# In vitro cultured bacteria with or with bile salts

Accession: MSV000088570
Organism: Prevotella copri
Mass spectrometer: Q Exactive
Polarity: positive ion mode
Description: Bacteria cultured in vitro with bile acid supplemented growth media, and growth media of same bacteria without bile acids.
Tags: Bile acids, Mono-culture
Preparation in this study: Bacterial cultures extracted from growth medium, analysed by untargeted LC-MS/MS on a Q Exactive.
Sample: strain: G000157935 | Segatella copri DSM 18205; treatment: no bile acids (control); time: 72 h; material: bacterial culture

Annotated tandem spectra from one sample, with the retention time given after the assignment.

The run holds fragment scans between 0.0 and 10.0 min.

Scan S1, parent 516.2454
55.0547 [6][C4H7+] 55.9484 [4] 59.9289 [6] 70.0291 [6][C3H4NO+] 70.0654 [45][C4H8N+] 72.0811 [84][C4H10N+] 84.0809 [24][C5H10N+] 86.0965 [72][C5H12N+] 87.1001 [6] 95.9726 [6] 110.0715 [11][C5H8N3+] 116.0708 [57][C5H10NO2+] 120.0810 [27][C8H10N+] 122.0734 [7] 129.1024 [35][C6H13N2O+] 130.0655 [23][C9H8N+] 132.0811 [13][C9H10N+] 140.9202 [6] 143.0454 [28][C5H7N2O3+] 158.0836 [7] 159.0915 [15][C10H11N2+] 160.0948 [7] 187.0867 [18][C11H11N2O+] 195.9078 [6] 201.1238 [9][C9H17N2O3+] 215.1389 [39][C10H19N2O3+] 256.1084 [14][C14H14N3O2+] 274.1182 [73][C14H16N3O3+] 275.1220 [13] 284.1030 [27][C15H14N3O3+] 302.1135 [100][C15H16N3O4+] 303.1170 [22]
Assignment: Ion C25H34N5O7+, likely [M+H]+ of C25H33N5O7; structure open. Likely class: Polypeptides. RT 173 s.
Chance of each structure for C25H33N5O7 [M+H]+: CC(C)C(NC(=O)C(Cc1c[nH]c2ccccc12)NC(=O)C(N)CC(=O)O)C(=O)N1CCCC1C(=O)O (in silico) 0.22; none of these 0.78

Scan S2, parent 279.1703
80.9480 [1] 86.0965 [100][C5H12N+ loss of C10H11NO3] 87.0998 [5] 91.8889 [2] 120.0810 [14][C8H10N+ loss of C7H13NO3] 121.0842 [1] 144.0808 [1] 149.0235 [2] 166.0862 [12][C9H12NO2+ loss of C6H11NO] 167.0897 [2] 227.1283 [1] 233.1650 [1] 279.1705 [3][C15H23N2O3+ precursor]
Assignment: Ion formula C15H23N2O3+; adduct and structure open. Likely class: Carboxylic acids and derivatives. RT 176 s.

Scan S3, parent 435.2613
56.9400 [2] 70.0654 [10][C4H8N+] 72.0810 [66][C4H10N+] 73.0287 [2] 73.0844 [3] 86.0965 [100][C5H12N+] 87.0998 [5] 97.0645 [3] 103.0984 [3] 110.0715 [3] 120.0810 [13][C8H10N+] 129.1026 [17][C6H13N2O+] 143.1183 [7][C7H15N2O+] 157.0972 [6][C7H13N2O2+] 157.1454 [2] 166.0865 [8][C9H12NO2+] 199.1804 [4] 205.0974 [7][C11H13N2O2+] 211.1062 [7] 225.1598 [6][C12H21N2O2+] 252.1487 [3] 265.1548 [4][C14H21N2O3+ loss of C8H14N2O2] 270.1810 [5][C13H24N3O3+ loss of C9H11NO2] 276.9613 [3] 279.1707 [5][C15H23N2O3+ loss of C7H12N2O2] 283.9946 [3] 322.1382 [4] 324.1893 [7] 357.6942 [3] 423.3419 [3]
Assignment: Ion C22H35N4O5+, likely [M+H]+ of C22H34N4O5; structure open. Likely class: Polypeptides. RT 176 s.
Chance of each structure for C22H34N4O5 [M+H]+: CC(C)CC(NC(=O)CNC(=O)C(N)C(C)C)C(=O)NC(Cc1ccccc1)C(=O)O (in silico) 0.14; none of these 0.86

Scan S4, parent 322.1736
56.0499 [3][C3H6N+] 69.0702 [4][C5H9+] 70.0290 [4][C3H4NO+] 70.0655 [27][C4H8N+] 72.0811 [17][C4H10N+] 74.0062 [5] 84.0446 [5][C4H6NO+] 84.0809 [18][C5H10N+] 86.0600 [3] 86.0965 [59][C5H12N+] 87.1000 [2] 88.0394 [3] 91.8882 [6] 91.8907 [3] 102.0549 [4][C4H8NO2+] 110.0714 [8][C5H8N3+] 112.0372 [3][C3H7NNaO2+] 116.0707 [3][C5H10NO2+] 120.0810 [8][C8H10N+] 127.0863 [3][C6H11N2O+ loss of C8H14NNaO3] 129.1025 [18][C6H13N2O+ loss of C8H12NNaO3] 132.1022 [3][C6H14NO2+ loss of C8H11N2NaO2] 138.0528 [31][C5H9NNaO2+ loss of C9H16N2O2] 139.0564 [3] 140.0289 [2] 221.0909 [4] 225.1210 [66][C9H18N2NaO3+ loss of C5H7NO] 226.1243 [9] 251.2352 [3] 281.0943 [3] 322.1737 [100][C14H25N3NaO4+ precursor]
Assignment: Ion C14H25N3NaO4+, likely [M+Na]+ of C14H25N3O4; structure open. RT 114 s.
Chance of each structure for C14H25N3O4 [M+Na]+: Leu-Ala-Pro, CC(C)CC(N)C(=O)NC(C)C(=O)N1CCCC1C(=O)O 0.16; Ile-Ala-Pro, CCC(C)C(N)C(=O)NC(C)C(=O)N1CCCC1C(=O)O 0.15; none of these 0.69

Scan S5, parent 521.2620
70.0654 [100][C4H8N+] 71.0687 [3] 72.0810 [11][C4H10N+] 74.0603 [2] 84.0445 [6][C4H6NO+] 84.0809 [15][C5H10N+] 86.0601 [6][C4H8NO+] 86.0965 [56][C5H12N+] 87.0998 [3] 98.0601 [3] 101.0709 [2] 102.0550 [3] 110.0713 [7][C5H8N3+] 116.0707 [3] 120.0809 [6][C8H10N+] 129.1024 [19][C6H13N2O+] 130.0502 [3] 136.0760 [39][C8H10NO+] 137.0793 [4] 143.0817 [2] 147.0760 [2] 148.0608 [6][C5H10NO4+] 155.0814 [2] 183.1495 [33][C10H19N2O+] 184.1530 [4] 185.1652 [2] 211.1442 [9][C11H19N2O2+] 233.1283 [18][C13H17N2O2+] 234.1319 [2] 261.1234 [14][C14H17N2O3+] 261.1441 [6][C11H21N2O5+] 262.1267 [2] 358.1972 [8][C16H28N3O6+ loss of C9H9NO2] 359.2010 [2] 374.2071 [3] 521.2625 [3][C25H37N4O8+ precursor]
Assignment: Ion C25H37N4O8+, likely [M+H]+ of C25H36N4O8; structure open. Likely class: Polypeptides. RT 140 s.
Chance of each structure for C25H36N4O8 [M+H]+: CCC(C)C(NC(=O)C1CCCN1C(=O)C(N)Cc1ccc(O)cc1)C(=O)NC(CCC(=O)O)C(=O)O (in silico) 0.15; CC(C)CC(NC(=O)C1CCCN1C(=O)C(N)Cc1ccc(O)cc1)C(=O)NC(CCC(=O)O)C(=O)O (in silico) 0.05; none of these 0.80

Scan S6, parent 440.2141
70.0654 [100][C4H8N+] 71.0688 [5] 72.0811 [9][C4H10N+] 74.0602 [5][C3H8NO+] 80.0846 [3] 82.8936 [4] 84.0445 [5][C4H6NO+] 84.0808 [8][C5H10N+] 86.0965 [12][C5H12N+] 91.8901 [7] 110.0713 [6][C5H8N3+] 118.1255 [4] 120.0807 [5][C8H10N+] 129.1023 [9][C6H13N2O+] 136.0761 [8][C8H10NO+] 169.1335 [25][C9H17N2O+] 197.2397 [4] 266.1137 [21][C12H16N3O4+ loss of C7H14N2O3] 308.1679 [4] 337.1870 [28][C16H25N4O4+ loss of C3H5NO3]
Assignment: Ion C19H30N5O7+, likely [M+H]+ of C19H29N5O7; structure open. Likely class: Polypeptides. RT 104 s.
Chance of each structure for C19H29N5O7 [M+H]+: CC(C)C(NC(=O)C1CCCN1C(=O)CNC(=O)C1CCC(=O)N1)C(=O)NCC(=O)O (in silico) 0.22; none of these 0.78

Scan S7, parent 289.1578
56.0500 [8][C3H6N+] 69.0702 [12][C5H9+] 70.0654 [14][C4H8N+] 72.0810 [15][C4H10N+] 84.0808 [13][C5H10N+] 86.0965 [48][C5H12N+] 87.0999 [5] 91.8881 [3] 91.8905 [3] 102.0550 [17][C4H8NO2+ loss of C9H17NOS] 104.0112 [2] 104.0528 [6][C4H10NS+ loss of C9H15NO3] 106.0499 [4] 110.0714 [5] 112.1122 [100][C7H14N+ loss of C6H11NO3S] 113.1154 [5] 116.0708 [5][C5H10NO2+ loss of C8H15NOS] 118.0865 [2] 120.0809 [16][C8H10N+ loss of C5H15NO3S] 129.1023 [13][C6H13N2O+ loss of C7H12O2S] 130.0688 [14][C6H12NS+ loss of C7H13NO3] 130.8755 [2] 133.0322 [7][C5H9O2S+ loss of C8H16N2O] 139.9100 [3] 144.0815 [3] 144.1021 [8] 150.0590 [3][C5H12NO2S+ loss of C8H13NO] 158.1172 [3][C8H16NO2+ loss of C5H9NOS] 159.0918 [8] 170.0603 [4] 176.0741 [63][C7H14NO2S+ loss of C6H11NO] 178.0696 [3] 216.1019 [7] 243.1524 [3] 273.1231 [6] 289.1578 [27][C13H25N2O3S+ precursor]
Assignment: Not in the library, but it fragments like Leu-met (CSCCC(NC(=O)C(N)CC(C)C)C(=O)O) offset by +26.0157 = +C2H2. Ion C13H25N2O3S+, neutral C13H24N2O3S. The link is tentative. RT 148 s.

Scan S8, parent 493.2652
52.9467 [3] 55.0547 [6][C4H7+] 70.0654 [6][C4H8N+] 72.0810 [97][C4H10N+] 74.0603 [3] 75.8933 [3] 86.0965 [33][C5H12N+] 91.8892 [5] 120.0810 [28][C8H10N+] 135.1384 [3] 136.0763 [5][C8H10NO+] 141.1025 [5][C7H13N2O+] 156.1020 [4][C8H14NO2+] 166.0864 [15][C9H12NO2+] 187.1083 [7][C8H15N2O3+] 201.1237 [100][C9H17N2O3+] 202.1274 [8] 229.1183 [43][C10H17N2O4+] 230.1217 [5] 256.0704 [4] 265.1548 [22][C14H21N2O3+] 279.1700 [8][C15H23N2O3+] 328.1866 [7][C15H26N3O5+ loss of C9H11NO2] 328.7949 [4] 420.3372 [3] 439.2792 [4] 451.3978 [3] 491.3565 [5]
Assignment: Ion C24H37N4O7+, likely [M+H]+ of C24H36N4O7; structure open. Likely class: Polypeptides. RT 179 s.

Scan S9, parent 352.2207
60.0448 [8][C2H6NO+] 70.0654 [25][C4H8N+] 72.0810 [46][C4H10N+] 84.0808 [16][C5H10N+] 86.0965 [41][C5H12N+] 87.0553 [8][C3H7N2O+] 87.0998 [5] 110.0714 [7][C5H8N3+] 114.0915 [10][C6H12NO+] 116.0707 [8][C5H10NO2+] 119.0492 [4] 120.0809 [60][C8H10N+] 121.0841 [5] 129.1023 [15][C6H13N2O+] 130.0654 [4][C9H8N+] 132.0811 [6][C9H10N+] 132.1022 [7][C6H14NO2+] 136.0760 [57][C8H10NO+] 137.0794 [5] 140.0684 [4] 154.0841 [4] 159.0916 [9][C10H11N2+ loss of C6H20NNaO4] 159.1128 [100][C7H15N2O2+ loss of C9H16NNaO2] 160.1164 [6] 166.0863 [26][C9H12NO2+ loss of C7H19N2NaO2] 170.0601 [11][C11H8NO+ loss of C5H23N2NaO3] 187.1079 [21][C8H15N2O3+ loss of C8H16NNaO] 189.1235 [7][C8H17N2O3+ loss of C8H14NNaO] 193.0975 [6][C10H13N2O2+ loss of C6H18NNaO2] 207.1125 [4] 221.0917 [7] 239.1368 [12][C10H20N2NaO3+ loss of C6H11NO] 241.1160 [4][C9H18N2NaO4+ loss of C7H13N] 253.1183 [4] 253.1525 [6][C11H22N2NaO3+ loss of C5H9NO] 352.2208 [49][C16H31N3NaO4+ precursor]
Assignment: Ion C16H31N3NaO4+, likely [M+Na]+ of C16H31N3O4; structure open. RT 147 s.

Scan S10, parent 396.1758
69.0701 [5][C5H9+] 70.0654 [14][C4H8N+] 72.0810 [29][C4H10N+] 74.0602 [7][C3H8NO+] 84.0445 [7][C4H6NO+] 84.0808 [19][C5H10N+] 86.0964 [87][C5H12N+] 91.8898 [4] 102.0551 [11][C4H8NO2+] 110.0713 [7][C5H8N3+] 116.0707 [5][C5H10NO2+] 120.0809 [82][C8H10N+] 121.0843 [9] 129.1025 [14][C6H13N2O+] 130.0501 [4] 136.0759 [100][C8H10NO+] 137.0793 [5] 143.1181 [9][C7H15N2O+] 166.0866 [5][C9H12NO2+] 171.1133 [6][C8H15N2O2+] 182.0814 [7][C9H12NO3+] 186.0917 [7][C12H12NO+] 187.1078 [33][C8H15N2O3+] 213.0871 [10][C9H13N2O4+ loss of C9H13NO3] 213.1236 [4] 231.0982 [7][C9H15N2O5+ loss of C9H11NO2] 249.1234 [28][C13H17N2O3+ loss of C5H9NO4] 249.1597 [39][C14H21N2O2+ loss of C4H5NO5] 250.1270 [7] 250.1629 [8] 265.1180 [5][C13H17N2O4+ loss of C5H9NO3] 277.1182 [17][C14H17N2O4+ loss of C4H9NO3] 277.1551 [10][C15H21N2O3+ loss of C3H5NO4] 278.1210 [4] 343.9003 [4] 378.1649 [4]
Assignment: Ion C18H26N3O7+, likely [M+H]+ of C18H25N3O7; structure open. Likely class: Polypeptides. RT 76 s.
Chance of each structure for C18H25N3O7 [M+H]+: Val-Asp-Tyr, CC(C)C(N)C(=O)NC(CC(=O)O)C(=O)NC(Cc1ccc(O)cc1)C(=O)O 0.49; none of these 0.51

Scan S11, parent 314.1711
70.0654 [4] 72.0810 [3] 84.0444 [6][C4H6NO+] 84.0808 [2] 86.0965 [100][C5H12N+] 87.0998 [5] 110.0601 [2] 110.0713 [2] 127.0867 [1] 129.1023 [3] 132.1021 [62][C6H14NO2+ loss of C8H10N2O3] 133.1053 [4] 155.0815 [27][C7H11N2O2+ loss of C7H13NO3] 156.0848 [2] 183.0766 [8][C8H11N2O3+ loss of C6H13NO2] 203.1392 [3]
Assignment: Ion C14H24N3O5+, likely [M+H]+ of C14H23N3O5; structure open. RT 139 s.
Chance of each structure for C14H23N3O5 [M+H]+: CCC(C)C(NC(=O)C(C)NC(=O)C1CCC(=O)N1)C(=O)O (in silico) 0.08; CC(C)CC(NC(=O)C(C)NC(=O)C1CCC(=O)N1)C(=O)O (in silico) 0.03; none of these 0.89

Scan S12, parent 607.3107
70.0290 [16][C3H4NO+] 70.0654 [26][C4H8N+] 72.0810 [60][C4H10N+] 84.0809 [6][C5H10N+] 86.0965 [41][C5H12N+] 87.0553 [9][C3H7N2O+] 91.8903 [3] 115.0502 [14][C4H7N2O2+] 116.0708 [7][C5H10NO2+] 120.0809 [100][C8H10N+] 121.0843 [9] 129.0659 [4] 129.1024 [11][C6H13N2O+] 133.0610 [7][C4H9N2O3+] 136.0759 [6][C8H10NO+] 157.0608 [9][C6H9N2O3+] 166.0862 [4] 183.1130 [6][C9H15N2O2+] 184.0720 [7][C7H10N3O3+] 185.0560 [14][C7H9N2O4+] 202.0826 [6][C7H12N3O4+] 212.0670 [9][C8H10N3O4+] 217.0969 [4] 219.1492 [30][C13H19N2O+] 220.1529 [4] 223.1077 [9][C11H15N2O3+] 229.1184 [4][C10H17N2O4+] 230.0770 [34][C8H12N3O5+] 246.1450 [3] 247.1447 [5][C14H19N2O2+] 280.1292 [7][C13H18N3O4+] 298.1395 [10][C13H20N3O5+] 326.1351 [6][C14H20N3O6+] 343.1612 [5][C14H23N4O6+] 344.1448 [4][C14H22N3O7+] 361.1721 [8][C14H25N4O7+]
Assignment: Ion C28H43N6O9+, likely [M+H]+ of C28H42N6O9; structure open. RT 162 s.
Chance of each structure for C28H42N6O9 [M+H]+: CCC(C)C(NC(=O)C(CC(=O)O)NC(=O)C(CC(N)=O)NC(=O)C(NC(=O)C(N)Cc1ccccc1)C(C)C)C(=O)O (in silico) 0.07; CC(C)CC(NC(=O)C(CC(=O)O)NC(=O)C(CC(N)=O)NC(=O)C(NC(=O)C(N)Cc1ccccc1)C(C)C)C(=O)O (in silico) 0.04; none of these 0.89

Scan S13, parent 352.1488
60.0449 [11][C2H6NO+] 70.0654 [35][C4H8N+] 72.0811 [40][C4H10N+] 74.0603 [19][C3H8NO+] 84.0444 [25][C4H6NO+] 84.0808 [29][C5H10N+] 86.0965 [45][C5H12N+] 91.8891 [12] 102.0549 [16][C4H8NO2+] 110.0714 [8][C5H8N3+] 116.0707 [20][C5H10NO2+] 120.0809 [100][C8H10N+] 121.0845 [8] 124.0396 [12][C6H6NO2+] 128.0319 [44] 129.1024 [21][C6H13N2O+] 136.0759 [13][C8H10NO+] 141.0661 [60][C6H9N2O2+] 143.0817 [14][C6H11N2O2+] 143.1182 [29][C7H15N2O+] 159.0763 [48][C6H11N2O3+ loss of C10H11NO3] 161.0923 [40][C6H13N2O3+ loss of C10H9NO3] 165.0541 [7][C9H9O3+ loss of C7H13N3O3] 166.0864 [70][C9H12NO2+ loss of C7H10N2O4] 171.1130 [8][C8H15N2O2+ loss of C8H7NO4] 182.0811 [15][C9H12NO3+ loss of C7H10N2O3] 187.0712 [27][C7H11N2O4+ loss of C9H11NO2] 189.0871 [24][C7H13N2O4+ loss of C9H9NO2] 214.9061 [7] 219.1107 [10] 235.1073 [12][C12H15N2O3+ loss of C4H7NO3] 247.1056 [19] 253.1176 [14][C12H17N2O4+ loss of C4H5NO2] 254.1110 [14] 281.1129 [16][C13H17N2O5+ loss of C3H5NO] 352.1474 [47][C16H22N3O6+ precursor]
Assignment: Ion C16H22N3O6+, likely [M+H]+ of C16H21N3O6; structure open. RT 84 s.
Chance of each structure for C16H21N3O6 [M+H]+: Gly-Glu-Phe, NCC(=O)NC(CCC(=O)O)C(=O)NC(Cc1ccccc1)C(=O)O 0.10; Glu-Gly-Phe, NC(CCC(=O)O)C(=O)NCC(=O)NC(Cc1ccccc1)C(=O)O 0.04; none of these 0.86

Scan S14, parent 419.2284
70.0655 [13][C4H8N+] 72.0812 [7][C4H10N+] 74.0603 [4][C3H8NO+] 84.0445 [4][C4H6NO+] 84.0810 [8][C5H10N+] 86.0965 [100][C5H12N+] 87.0970 [3] 87.0998 [5] 91.8895 [5] 116.0708 [7][C5H10NO2+] 117.1208 [4] 120.0811 [7][C8H10N+] 130.0653 [26][C9H8N+] 132.0810 [7][C9H10N+] 132.1024 [5][C6H14NO2+] 136.0760 [4] 159.0918 [46][C10H11N2+] 160.0951 [5] 170.0607 [8][C11H8NO+] 170.0966 [6][C12H12N+] 170.1190 [3] 188.0710 [5][C11H10NO2+] 190.1019 [4] 197.1293 [6][C10H17N2O2+] 215.1185 [5][C13H15N2O+] 225.1235 [17][C11H17N2O3+ loss of C10H14N2O2] 233.1496 [4] 242.1288 [7][C14H16N3O+ loss of C7H15NO4] 245.1869 [6][C12H25N2O3+ loss of C9H6N2O2] 260.1397 [7][C14H18N3O2+ loss of C7H13NO3] 271.1075 [11][C15H15N2O3+ loss of C6H16N2O2] 288.1349 [12][C15H18N3O3+ loss of C6H13NO2] 308.1218 [7] 336.8367 [4] 352.3273 [4] 378.2064 [4]
Assignment: Ion C21H31N4O5+, likely [M+H]+ of C21H30N4O5; structure open. RT 177 s.

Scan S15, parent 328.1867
55.0548 [2] 70.0654 [27][C4H8N+] 72.0810 [28][C4H10N+] 84.0809 [4][C5H10N+] 85.0397 [4] 86.0965 [100][C5H12N+] 87.0998 [4] 91.8893 [2] 98.0964 [7][C6H12N+] 99.0918 [4] 112.1122 [5][C7H14N+] 113.0347 [3] 116.0707 [14][C5H10NO2+] 118.0864 [5][C5H12NO2+] 120.0810 [5][C8H10N+] 127.0868 [31][C6H11N2O+] 129.1026 [3] 132.1021 [23][C6H14NO2+ loss of C9H12N2O3] 136.0758 [8][C8H10NO+ loss of C7H16N2O4] 141.1391 [2] 155.0817 [7][C7H11N2O2+ loss of C8H15NO3] 158.0964 [7][C11H12N+ loss of C4H14N2O5] 169.0973 [5][C8H13N2O2+ loss of C7H13NO3] 169.1336 [16][C9H17N2O+ loss of C6H9NO4] 170.0813 [5][C8H12NO3+ loss of C7H14N2O2] 182.1177 [4][C10H16NO2+ loss of C5H10N2O3] 185.1650 [4] 197.0925 [48][C9H13N2O3+ loss of C6H13NO2] 197.1290 [9][C10H17N2O2+ loss of C5H9NO3] 198.0764 [6][C9H12NO4+ loss of C6H14N2O] 198.0959 [5] 211.1078 [12][C10H15N2O3+ loss of C5H11NO2] 215.1394 [12][C10H19N2O3+ loss of C5H7NO2] 282.1818 [2] 311.1607 [2] 328.1864 [3][C15H26N3O5+ precursor]
Assignment: Ion C15H26N3O5+, likely [M+H]+ of C15H25N3O5; structure open. RT 164 s.

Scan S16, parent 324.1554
56.0500 [4][C3H6N+] 58.0656 [4][C3H8N+] 69.0450 [9][C3H5N2+] 70.0654 [97][C4H8N+] 72.0811 [7][C4H10N+] 74.0602 [27][C3H8NO+] 84.0445 [7][C4H6NO+] 84.0808 [14][C5H10N+] 86.0600 [34][C4H8NO+] 86.0964 [33][C5H12N+] 96.0443 [9][C5H6NO+] 98.0602 [5][C5H8NO+] 110.0714 [5][C5H8N3+] 113.0710 [32][C5H9N2O+] 116.0707 [33][C5H10NO2+] 120.0809 [100][C8H10N+] 121.0842 [7] 129.1024 [15][C6H13N2O+ loss of C9H9NO4] 131.0817 [61][C5H11N2O2+ loss of C10H11NO3] 136.0762 [3] 141.0661 [4] 159.0764 [37][C6H11N2O3+ loss of C9H11NO2] 160.0797 [4] 164.0686 [3] 166.0863 [72][C9H12NO2+ loss of C6H10N2O3] 167.0899 [6] 181.0973 [10][C9H13N2O2+ loss of C6H9NO3] 183.1494 [37][C10H19N2O+ loss of C5H3NO4] 192.1021 [4][C11H14NO2+ loss of C4H8N2O3] 207.1132 [6][C11H15N2O2+ loss of C4H7NO3] 209.0920 [6][C10H13N2O3+ loss of C5H9NO2] 210.0500 [6] 211.1442 [28][C11H19N2O2+ loss of C4H3NO3] 213.1235 [64][C10H17N2O3+ loss of C5H5NO2] 294.1425 [5] 306.1449 [8][C15H20N3O4+ loss of H2O]
Assignment: Ion C15H22N3O5+, likely [M+H]+ of C15H21N3O5; structure open. RT 73 s.
Chance of each structure for C15H21N3O5 [M+H]+: Gly-Thr-Phe, CC(O)C(NC(=O)CN)C(=O)NC(Cc1ccccc1)C(=O)O 0.22; Thr-Gly-Phe, CC(O)C(N)C(=O)NCC(=O)NC(Cc1ccccc1)C(=O)O 0.05; none of these 0.73

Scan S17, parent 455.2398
70.0654 [4] 84.0445 [1] 84.0808 [1] 86.0964 [13][C5H12N+] 91.8902 [1] 110.0714 [40][C5H8N3+] 111.0747 [2] 113.1074 [3] 116.0708 [1] 129.1023 [2] 130.0654 [2] 132.0809 [3] 141.1025 [22][C7H13N2O+] 142.1058 [1] 156.0767 [100][C6H10N3O2+] 157.0742 [1] 157.0800 [6] 159.0916 [8][C10H11N2+] 160.0952 [2] 170.0598 [2] 187.0868 [2] 227.1544 [1] 272.1760 [3] 300.1706 [2] 324.1454 [2] 325.1298 [3] 342.1564 [3] 455.2403 [3][C23H31N6O4+ precursor]
Assignment: Ion C23H31N6O4+, likely [M+H]+ of C23H30N6O4; structure open. Likely class: Polypeptides. RT 80 s.
Chance of each structure for C23H30N6O4 [M+H]+: CCC(C)C(N)C(=O)NC(Cc1c[nH]c2ccccc12)C(=O)NC(Cc1cnc[nH]1)C(=O)O 0.49; CC(C)CC(N)C(=O)NC(Cc1c[nH]c2ccccc12)C(=O)NC(Cc1cnc[nH]1)C(=O)O 0.10; none of these 0.41
